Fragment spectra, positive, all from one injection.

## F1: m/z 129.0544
83.0492 / 0.10 [C5H7O+ loss of CH2O2], 101.0582 / 0.10, 105.0683 / 0.09, 111.0432 / 0.23 [C6H7O2+ loss of H2O], 129.0542 / 1.00 [C6H9O3+ (precursor)]
Identity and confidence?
C6H9O3+; most likely C6H8O3 as [M+H]+. No structure assigned. RT = 0.8 min.
Chance of each structure for C6H8O3 [M+H]+: 2-(hydroxymethyl)-2,5-dihydropyran-6-one, O=C1CC=CC(CO)O1: 8%; 2-(hydroxymethyl)-4-methyl-2H-furan-5-one, CC1=CC(CO)OC1=O: 5%; something else: 87%

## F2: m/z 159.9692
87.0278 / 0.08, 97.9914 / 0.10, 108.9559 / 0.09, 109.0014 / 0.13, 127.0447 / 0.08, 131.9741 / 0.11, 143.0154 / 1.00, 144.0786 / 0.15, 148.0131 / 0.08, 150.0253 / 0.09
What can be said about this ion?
No annotation. RT = 1.1 min

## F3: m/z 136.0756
91.0531 / 0.49 [C7H7+ loss of CH3NO], 118.0638 / 0.04, 119.0389 / 0.07, 120.0521 / 0.05, 136.0757 / 1.00 [C8H10NO+ (precursor)]
Identity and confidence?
Ion formula C8H10NO+; adduct and structure open. Likely class: Benzene and substituted derivatives. Possibly formed in the source. RT = 1.5 min

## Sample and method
Organism listed for the study: Homo sapiens
Instrument: maXis
Preparation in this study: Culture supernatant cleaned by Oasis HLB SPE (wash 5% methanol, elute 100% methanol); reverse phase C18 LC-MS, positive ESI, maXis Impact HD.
Run details: medium: reinforced clostridial medium; setting: anaerobic; method: C18 reverse phase, positive ESI, maXis Impact HD; strain: Prevotella melaninogenica D18; extract: SPE, 100% methanol elution; material: culture supernatant
Project: HMP cultures full set
